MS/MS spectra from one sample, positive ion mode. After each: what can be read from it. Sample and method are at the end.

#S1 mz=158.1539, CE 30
57.0707 11 C4H9+ (loss of C5H11NO)
59.0504 9
72.0453 13 C3H6NO+ (loss of C6H14)
74.9714 8
82.0547 9
102.0917 48 C5H12NO+ (loss of C4H8)
158.1540 100 C9H20NO+ (precursor)
Assignment: Ion formula C9H20NO+; adduct and structure open. tR 582 s.
Possible structures for C9H19NO [M+H]+ (probability): N,N-dibutylformamide, CCCCN(C=O)CCCC (0.30); something else (0.70)

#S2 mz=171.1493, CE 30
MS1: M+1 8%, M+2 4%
57.0708 20 C4H9+ (loss of C5H10N2O)
72.0453 83 C3H6NO+ (loss of C6H13N)
80.0515 11
83.0864 20 C6H11+ (loss of C3H8N2O)
86.9349 11
89.0716 100 C3H9N2O+ (loss of C6H10)
89.0764 15
145.9474 12
164.9922 14
165.0154 24
169.1739 16
171.1497 49 C9H19N2O+ (precursor)
Assignment: Ion formula C9H19N2O+; adduct and structure open. Possibly formed in the source. tR 584 s.

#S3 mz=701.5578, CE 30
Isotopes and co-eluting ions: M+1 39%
60.0816 7 C3H10N+
86.0970 37 C5H12N+
125.0000 21 C2H6O4P+
184.0735 100 C5H15NO4P+
Assignment: sphingomyelin; SM 34:2;O2; C39H77N2O6P; [M+H]+. tR 584 s.

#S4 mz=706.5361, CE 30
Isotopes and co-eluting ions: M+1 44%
60.0817 7 C3H10N+
86.0971 39 C5H12N+
87.1004 2
104.1075 2
125.0000 20 C2H6O4P+
184.0735 100 C5H15NO4P+
185.0773 8
186.0775 2
Assignment: Fragments are those of a phosphatidylcholine. Mass fits PC 30:0, C38H76NO8P, as [M+H]+. tR 586 s.

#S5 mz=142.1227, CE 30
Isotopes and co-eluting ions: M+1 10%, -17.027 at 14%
53.9811 6
55.0552 15 C4H7+ (loss of C4H9NO)
56.0390 6
60.0452 100 C2H6NO+ (loss of C6H10)
83.0864 47 C6H11+ (loss of C2H5NO)
116.0170 7
142.1232 48 C8H16NO+ (precursor)
Assignment: C8H16NO+; most likely C8H15NO as [M+H]+. No structure assigned. tR 590 s.
Possible structures for C8H15NO [M+H]+ (probability): N-Cyclohexylacetamide, CC(=O)NC1CCCCC1 (0.47); something else (0.53)

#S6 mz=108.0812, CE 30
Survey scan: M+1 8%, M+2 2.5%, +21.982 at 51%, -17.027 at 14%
50.0080 1
55.9089 1
56.9188 1
67.0551 3 C5H7+ (loss of C2H3N)
80.0502 2 C5H6N+ (loss of C2H4)
93.0580 7 C6H7N+•
98.0331 1
108.0812 100 C7H10N+ (precursor)
Assignment: Ion formula C7H10N+; adduct and structure open. tR 591 s.

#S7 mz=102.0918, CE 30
58.0660 25 C3H8N+ (loss of C2H4O)
72.0815 13 C4H10N+ (loss of CH2O)
74.0608 12 C3H8NO+ (loss of C2H4)
74.0972 100 C4H12N+ (loss of CO)
102.0919 46 C5H12NO+ (precursor)
Assignment: Ion formula C5H12NO+; adduct and structure open. tR 594 s.

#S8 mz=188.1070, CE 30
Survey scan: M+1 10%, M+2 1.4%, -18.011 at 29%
106.9051 12
132.9011 12
145.0887 40 C10H11N+•
164.9991 14
173.0841 100 C11H11NO+•
188.1070 39 C12H14NO+ (precursor)
Assignment: Ion formula C12H14NO+; adduct and structure open. tR 594 s.

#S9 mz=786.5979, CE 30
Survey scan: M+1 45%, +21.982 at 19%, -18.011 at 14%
60.0816 8 C3H10N+
71.0738 3
86.0971 45 C5H12N+
125.0001 20 C2H6O4P+
184.0735 100 C5H15NO4P+
Assignment: PC 36:2, C44H84NO8P, [M+H]+; phosphatidylcholine by its class-specific fragments. tR 595 s.

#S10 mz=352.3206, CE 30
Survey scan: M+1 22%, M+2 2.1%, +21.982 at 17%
57.0707 17 C4H9+
67.0551 27 C5H7+
81.0706 88 C6H9+
95.0862 100 C7H11+
127.0991 20
164.9744 30
165.0094 33
250.7971 24
335.2938 40
341.3052 34
342.0045 28
Assignment: Ion formula C22H42NO2+; adduct and structure open. tR 595 s.

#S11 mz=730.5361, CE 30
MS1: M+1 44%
60.0818 7 C3H10N+
86.0971 39 C5H12N+
125.0000 21 C2H6O4P+
184.0734 100 C5H15NO4P+
Assignment: Level 3: PC 32:2 | C40H76NO8P | [M+H]+. tR 597 s.

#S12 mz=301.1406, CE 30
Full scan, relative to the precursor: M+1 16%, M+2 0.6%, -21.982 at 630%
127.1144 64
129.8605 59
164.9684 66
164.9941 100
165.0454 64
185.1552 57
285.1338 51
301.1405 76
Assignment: Not annotated. tR 598 s.

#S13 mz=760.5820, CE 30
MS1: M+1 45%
60.0816 8 C3H10N+
71.0737 3
86.0970 44 C5H12N+
104.1074 2
125.0000 20 C2H6O4P+
184.0734 100 C5H15NO4P+
185.0772 2
Assignment: [M+H]+ of PC 34:1, C42H82NO8P (rule-based lipid annotation). Only the total of carbons and double bonds is known. tR 604 s.

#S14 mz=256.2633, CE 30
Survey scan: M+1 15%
57.0707 14 C4H9+ (loss of C12H25NO)
69.0706 2 C5H9+ (loss of C11H25NO)
71.0863 5 C5H11+ (loss of C11H23NO)
74.0609 3 C3H8NO+ (loss of C13H26)
83.0858 3 C6H11+ (loss of C10H23NO)
85.1020 2 C6H13+ (loss of C10H21NO)
88.0764 26 C4H10NO+ (loss of C12H24)
102.0919 18 C5H12NO+ (loss of C11H22)
116.1068 2 C6H14NO+ (loss of C10H20)
164.9432 3
165.0026 4
256.2634 100 C16H34NO+ (precursor)
Assignment: [M+H]+, C16H33NO, CCCCCCCCCCCCCCCC(N)=O, Palmitamide [level 2] Chain isomers are possible. tR 607 s.

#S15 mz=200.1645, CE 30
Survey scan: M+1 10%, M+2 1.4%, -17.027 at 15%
55.0551 21 C4H7+ (loss of C7H15NO2)
67.0551 18 C5H7+ (loss of C6H15NO2)
73.0379 14
81.0707 100 C6H9+ (loss of C5H13NO2)
85.0658 19 C5H9O+ (loss of C6H13NO)
91.0548 14 C7H7+ (loss of C4H15NO2)
95.0861 98 C7H11+ (loss of C4H11NO2)
127.9773 15
147.1172 19 C11H15+ (loss of 2 H2O + NH3)
164.9995 27
Assignment: C11H22NO2+; most likely C11H18O2 as [M+NH4]+. No structure assigned. tR 607 s.
Possible structures for C11H18O2 [M+NH4]+ (probability): Linalyl formate, C=CC(C)(CCC=C(C)C)OC=O (0.06); non-8-ynyl acetate, C#CCCCCCCCOC(C)=O (0.05); something else (0.89)

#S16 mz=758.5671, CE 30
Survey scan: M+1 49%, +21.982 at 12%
60.0816 7 C3H10N+
71.0736 3
86.0971 45 C5H12N+
125.0001 22 C2H6O4P+
184.0735 100 C5H15NO4P+
Assignment: phosphatidylcholine; PC 34:2; C42H80NO8P; [M+H]+. tR 610 s.

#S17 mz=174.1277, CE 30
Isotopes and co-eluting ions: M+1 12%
57.0706 1
91.0551 1
117.0576 1
118.0655 13 C8H8N+ (loss of C4H8)
130.0654 2
131.0735 2
132.0810 43 C9H10N+ (loss of C3H6)
144.0809 7 C10H10N+ (loss of C2H6)
145.0886 9 C10H11N+•
146.0965 1
158.0966 5 C11H12N+ (loss of CH4)
159.1043 14 C11H13N+•
164.9911 1
174.1279 100 C12H16N+ (precursor)
Assignment: [M+H]+ of 2,2,4-Trimethyl-1,2-dihydroquinoline (C12H15N); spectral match. CC1=CC(C)(C)Nc2ccccc21. tR 614 s.

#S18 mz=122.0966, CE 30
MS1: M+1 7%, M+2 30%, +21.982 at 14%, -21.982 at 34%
79.0188 7
96.1267 1
105.0703 10 C8H9+ (loss of NH3)
107.0735 20 C7H9N+•
108.0570 2
120.0946 2
122.0967 100
Assignment: C8H12N+; most likely C8H11N as [M+H]+. No structure assigned. tR 619 s.
Possible structures for C8H11N [M+H]+ (probability): 2,5-Xylidine, Cc1ccc(C)c(N)c1 (0.30); 3,5-Xylidine, Cc1cc(C)cc(N)c1 (0.11); 2,6-Xylidine, Cc1cccc(C)c1N (0.11); something else (0.48)

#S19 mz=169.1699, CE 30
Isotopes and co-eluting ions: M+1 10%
57.0707 21 C4H9+ (loss of C6H12N2)
65.0352 10
86.0973 100 C5H12N+ (loss of C5H9N)
92.0503 17
164.9336 16
164.9852 30
169.1701 67 C10H21N2+ (precursor)
Assignment: Ion formula C10H21N2+; adduct and structure open. tR 621 s.

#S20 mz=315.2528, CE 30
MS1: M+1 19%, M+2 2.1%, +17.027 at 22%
67.0551 17 C5H7+
69.0707 66 C5H9+
79.0551 26 C6H7+
81.0706 64 C6H9+
93.0705 60 C7H9+
95.0863 23 C7H11+
97.0654 25 C6H9O+
97.1017 33 C7H13+
111.1171 17 C8H15+
121.1016 100 C9H13+ (loss of C9H22O4)
131.0861 9 C10H11+ (loss of C8H24O4)
139.1119 77 C9H15O+ (loss of C9H20O3)
203.1282 51 C10H19O4+ (loss of C8H16)
259.1908 10 C14H27O4+ from *OC(=O)CCCCCCCCC(=O)OCCCC
Assignment: Dibutyl sebacate, C18H34O4, [M+H]+, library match (level 2). SMILES CCCCOC(=O)CCCCCCCCC(=O)OCCCC. tR 630 s.

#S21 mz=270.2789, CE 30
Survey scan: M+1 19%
57.0708 85 C4H9+
57.9050 3
71.0863 70 C5H11+ (loss of C12H25NO)
100.8659 3
130.9227 3
158.1538 43 C9H20NO+ (loss of C8H16)
164.9866 6
183.8584 4
270.2791 100 C17H36NO+ (precursor)
Assignment: C17H36NO+; most likely C17H35NO as [M+H]+. No structure assigned. tR 632 s.
Possible structures for C17H35NO [M+H]+ (probability): N,N-bis(2-ethylhexyl)formamide, CCCCC(CC)CN(C=O)CC(CC)CCCC (0.28); N,N-dioctylformamide, CCCCCCCCN(C=O)CCCCCCCC (0.06); N-octylnonanamide, CCCCCCCCNC(=O)CCCCCCCC (0.04); something else (0.62)

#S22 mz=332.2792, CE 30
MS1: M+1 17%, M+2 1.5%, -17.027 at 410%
69.0706 21 C5H9+
81.0707 24 C6H9+
93.0704 23 C7H9+
95.0862 14 C7H11+
97.0654 14 C6H9O+
97.1018 20 C7H13+
121.1018 76 C9H13+
139.1119 100 C9H15O+ (loss of C9H23NO3)
164.9748 12
164.9871 15
165.0404 11
185.1170 13
203.1282 54 C10H19O4+ (loss of C8H19N)
259.1905 49 C14H27O4+ from *OC(=O)CCCCCCCCC(=O)OCCCC
Assignment: [M+NH4]+ of C18H34O4: Dibutyl sebacate, CCCCOC(=O)CCCCCCCCC(=O)OCCCC. tR 632 s.
Possible structures for C18H34O4 [M+NH4]+ (probability): Dibutyl sebacate, CCCCOC(=O)CCCCCCCCC(=O)OCCCC (0.92); something else (0.08)

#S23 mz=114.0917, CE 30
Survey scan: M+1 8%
58.0661 4 C3H8N+ (loss of C3H4O)
59.0694 1
68.0503 1 C4H6N+ (loss of C2H6O)
69.0707 7 C5H9+ (loss of CH3NO)
72.0815 1 C4H10N+ (loss of C2H2O)
79.0551 11 C6H7+ (loss of H2O + NH3)
96.0814 6 C6H10N+ (loss of H2O)
97.0653 3 C6H9O+ (loss of NH3)
114.0918 100 C6H12NO+ (precursor)
Assignment: Ion formula C6H12NO+; adduct and structure open. tR 635 s.

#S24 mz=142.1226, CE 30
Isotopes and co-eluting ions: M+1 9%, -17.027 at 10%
55.0551 11 C4H7+ (loss of C4H9NO)
60.0453 100 C2H6NO+ (loss of C6H10)
83.0863 42 C6H11+ (loss of C2H5NO)
84.8918 9
113.8854 9
142.1228 66 C8H16NO+ (precursor)
Assignment: C8H16NO+; most likely C8H15NO as [M+H]+. No structure assigned. tR 639 s.
Possible structures for C8H15NO [M+H]+ (probability): N-Cyclohexylacetamide, CC(=O)NC1CCCCC1 (0.47); something else (0.53)

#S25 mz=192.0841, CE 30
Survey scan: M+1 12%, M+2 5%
62.0160 1
78.0384 1 C2H8NS+ (loss of C9H6)
119.0496 3
122.1263 1
149.0295 13 C8H7NS+•
150.0373 6 C8H8NS+ (loss of C3H6)
162.0372 3 C9H8NS+ (loss of C2H6)
163.0451 17 C9H9NS+•
177.0604 2
192.0843 100 C11H14NS+ (precursor)
Assignment: Ion formula C11H14NS+; adduct and structure open. tR 641 s.

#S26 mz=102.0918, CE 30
58.0660 33 C3H8N+ (loss of C2H4O)
59.0738 5
60.0452 5 C2H6NO+ (loss of C3H6)
72.0816 14 C4H10N+ (loss of CH2O)
74.0608 15 C3H8NO+ (loss of C2H4)
74.0972 100 C4H12N+ (loss of CO)
102.0919 52 C5H12NO+ (precursor)
Assignment: Ion formula C5H12NO+; adduct and structure open. tR 643 s.

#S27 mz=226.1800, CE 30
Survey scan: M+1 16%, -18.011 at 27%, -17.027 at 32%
67.0550 47 C5H7+ (loss of C8H17NO2)
69.0707 19 C5H9+ (loss of C8H15NO2)
79.0550 44 C6H7+ (loss of C7H17NO2)
81.0705 100 C6H9+ (loss of C7H15NO2)
83.0863 21 C6H11+ (loss of C7H13NO2)
91.0550 25 C7H7+ (loss of C6H17NO2)
93.0704 49 C7H9+ (loss of C6H15NO2)
95.0862 86 C7H11+ (loss of C6H13NO2)
97.0653 20 C6H9O+ (loss of C7H15NO)
105.0706 17 C8H9+ (loss of C5H15NO2)
107.0859 56 C8H11+ (loss of C5H13NO2)
121.1017 21 C9H13+ (loss of C4H11NO2)
131.0857 57 C10H11+ (loss of C3H13NO2)
173.1326 33 C13H17+ (loss of 2 H2O + NH3)
Assignment: Ion formula C13H24NO2+; adduct and structure open. tR 645 s.

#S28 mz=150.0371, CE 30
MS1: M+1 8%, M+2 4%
65.0393 1 C5H5+ (loss of C3H3NS)
109.0110 11 C6H5S+ (loss of C2H3N)
121.0287 1
150.0373 100 C8H8NS+ (precursor)
Assignment: Ion formula C8H8NS+; adduct and structure open. tR 646 s.

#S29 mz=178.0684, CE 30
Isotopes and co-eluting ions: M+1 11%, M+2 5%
94.9042 1
96.0447 1
121.0418 1
121.0843 1
136.0217 9 C7H6NS+ (loss of C3H6)
162.0375 3 C9H8NS+ (loss of CH4)
163.0453 23 C9H9NS+•
164.9761 1
165.0301 1
178.0687 100 C10H12NS+ (precursor)
Assignment: C10H12NS+; most likely C10H11NS as [M+H]+. No structure assigned. tR 646 s.
Possible structures for C10H11NS [M+H]+ (probability): 2-propan-2-yl-1,3-benzothiazole, CC(C)c1nc2ccccc2s1 (0.07); 2-propan-2-ylthieno[2,3-b]pyridine, CC(C)c1cc2cccnc2s1 (0.04); something else (0.89)

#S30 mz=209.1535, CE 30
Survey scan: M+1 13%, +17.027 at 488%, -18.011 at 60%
67.0551 54 C5H7+ (loss of C8H14O2)
79.0551 22 C6H7+ (loss of C7H14O2)
81.0709 100 C6H9+ (loss of C7H12O2)
91.0548 17 C7H7+ (loss of C6H14O2)
93.0706 58 C7H9+ (loss of C6H12O2)
95.0863 79 C7H11+ (loss of C6H10O2)
107.0864 17 C8H11+ (loss of C5H10O2)
121.1007 13
131.0858 12 C10H11+ (loss of C3H10O2)
164.9742 20
173.1327 23 C13H17+ (loss of 2 H2O)
183.8698 12
191.2236 13
209.1541 14 C13H21O2+ (precursor)
Assignment: Ion formula C13H21O2+; adduct and structure open. tR 647 s.

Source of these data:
Species: Homo sapiens
Mass spectrometer: Thermo Q Exactive Orbitrap
Method: positive mode, reversed phase
Time: 24 h
Material: cultured cells
Treatment: normoxia (control)
Strain: 5637 bladder cancer cell line
Sample metadata: chromatography: Reversed phase; Acquity UPLC HSS T3 (150 x 2.1mm,1.8um)
Project: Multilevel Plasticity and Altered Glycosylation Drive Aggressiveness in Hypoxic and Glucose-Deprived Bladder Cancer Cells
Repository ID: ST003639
